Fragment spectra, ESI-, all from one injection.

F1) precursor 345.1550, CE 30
# Strong
59.014 [C2H3O2-]
# Weak
73.029 [C3H5O2-] / 99.045 [C5H7O2-] / 232.982 / 345.156 [C16H25O8- precursor]
Composition C16H25O8-; not identified further. (p = 0.98). RT = 3.4 min

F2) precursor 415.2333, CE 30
# Strong
59.014 [C2H3O2-]
# Medium
87.009 [C3H3O3-] / 115.869 / 161.045 [C6H9O5-]
Composition C21H35O8-; not identified further. (p = 0.98). RT = 3.4 min

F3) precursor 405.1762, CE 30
# Strong
59.014 [C2H3O2-]
# Medium
113.061 [C6H9O2-] / 123.935 / 127.003 / 290.358
Composition C18H29O10-; not identified further. (p = 0.91). RT = 3.4 min

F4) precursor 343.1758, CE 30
# Strong
59.014 [C2H3O2-]
# Medium
160.935 / 208.074 [C11H12O4-•] / 260.065
Composition C17H27O7-; not identified further. (p = 0.93). RT = 3.4 min

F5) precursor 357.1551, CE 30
# Strong
59.014 [C2H3O2-]
# Medium
87.009 [C3H3O3-] / 126.090 / 144.979 / 257.801
Composition C17H25O8-; not identified further. (p = 0.91). RT = 3.4 min

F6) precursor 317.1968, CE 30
# Strong
59.014 [C2H3O2-] / 99.045 [C5H7O2-]
# Medium
57.035 [C3H5O-] / 87.009 [C3H3O3-] / 113.060 [C6H9O2-] / 249.044 / 284.155 / 317.200 [C16H29O6- precursor]
# Weak
218.810
Composition C16H29O6-; not identified further. (p = 0.98). RT = 3.4 min

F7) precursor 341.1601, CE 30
# Strong
59.014 [C2H3O2-] / 87.009 [C3H3O3-]
Composition C17H25O7-; not identified further. (p = 0.99). RT = 3.4 min

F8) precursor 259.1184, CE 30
# Strong
87.009 [C3H3O3- (C9H16O3 lost)] / 259.120 [C12H19O6- precursor]
# Medium
57.035 [C3H5O-] / 59.014 [C2H3O2-] / 99.045 [C5H7O2- (C7H12O4 lost)] / 111.082 [C7H11O- (C5H8O5 lost)] / 134.180 / 143.071 [C7H11O3- (C5H8O3 lost)] / 222.103
# Weak
73.030 [C3H5O2- (C9H14O4 lost)] / 113.061 [C6H9O2- (C6H10O4 lost)]
Composition C12H19O6-; not identified further. (p = 1.00). RT = 3.4 min

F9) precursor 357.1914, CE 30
# Strong
59.014 [C2H3O2-]
# Medium
82.060 / 87.009 [C3H3O3-] / 143.072 [C7H11O3-]
Composition C18H29O7-; not identified further. (p = 0.94). RT = 3.4 min

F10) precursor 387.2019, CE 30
# Strong
59.014 [C2H3O2-]
# Medium
87.009 [C3H3O3-] / 108.143 / 387.208
Composition C19H31O8-; not identified further. (p = 0.93). RT = 3.4 min

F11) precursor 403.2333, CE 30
# Strong
59.014 [C2H3O2-]
# Medium
97.066 [C6H9O-] / 113.061 [C6H9O2-]
Composition C20H35O8-; not identified further. (p = 0.98). RT = 3.4 min

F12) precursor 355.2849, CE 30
# Strong
59.014 [C2H3O2-] / 355.286 [C21H39O4- precursor]
# Medium
297.246
Composition C21H39O4-; not identified further. (p = 0.99). RT = 3.4 min

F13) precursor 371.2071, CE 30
# Strong
59.014 [C2H3O2-]
# Medium
87.009 [C3H3O3-] / 112.964 / 337.277 / 353.040
Composition C19H31O7-; not identified further. (p = 0.92). RT = 3.4 min

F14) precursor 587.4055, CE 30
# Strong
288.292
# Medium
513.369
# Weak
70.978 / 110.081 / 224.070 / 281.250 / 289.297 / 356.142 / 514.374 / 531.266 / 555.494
Unassigned. RT = 3.4 min

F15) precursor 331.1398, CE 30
# Strong
59.014 [C2H3O2-]
# Medium
97.066 [C6H9O-]
# Weak
80.021 / 87.009 [C3H3O3-] / 271.119 [C13H19O6- (C2H4O2 lost)]
Composition C15H23O8-; not identified further. (p = 0.96). RT = 3.4 min

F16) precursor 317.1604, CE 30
# Strong
59.014 [C2H3O2-] / 99.045 [C5H7O2-]
# Medium
57.035 [C3H5O-] / 87.009 [C3H3O3-] / 97.066 [C6H9O-] / 257.139 [C13H21O5- (C2H4O2 lost)] / 317.160 [C15H25O7- precursor]
Composition C15H25O7-; not identified further. (p = 0.92). RT = 3.4 min

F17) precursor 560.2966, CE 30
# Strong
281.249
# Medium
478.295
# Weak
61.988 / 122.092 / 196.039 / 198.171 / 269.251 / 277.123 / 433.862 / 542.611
No confident match or formula. RT = 3.4 min

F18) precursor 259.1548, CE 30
# Strong
59.014 [C2H3O2-] / 87.009 [C3H3O3- (C10H20O2 lost)]
# Medium
57.035 [C3H5O-] / 99.046 [C5H7O2- (C8H16O3 lost)] / 128.019 / 259.155 [C13H23O5- precursor]
# Weak
228.749
Composition C13H23O5-; not identified further. (p = 1.00). RT = 3.4 min

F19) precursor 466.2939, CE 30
# Strong
269.249 [C17H33O2- (C5H12NO5P lost)]
# Weak
214.050 / 269.286 [C18H37O- (C4H8NO6P lost)] / 466.293 [C22H45NO7P- precursor]
Level 3: LPE 17:0 | C22H46NO7P | [M-H]-. RT = 3.5 min

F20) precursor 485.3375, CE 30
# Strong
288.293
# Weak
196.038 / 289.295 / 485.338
Unknown. RT = 3.5 min

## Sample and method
Instrument: Thermo Orbitrap ID-X Tribrid
Study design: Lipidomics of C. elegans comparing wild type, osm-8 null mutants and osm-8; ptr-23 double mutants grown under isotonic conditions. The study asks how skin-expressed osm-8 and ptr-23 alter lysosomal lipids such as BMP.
Method: negative mode lipidomics, C18
Run type: pooled QC
Sample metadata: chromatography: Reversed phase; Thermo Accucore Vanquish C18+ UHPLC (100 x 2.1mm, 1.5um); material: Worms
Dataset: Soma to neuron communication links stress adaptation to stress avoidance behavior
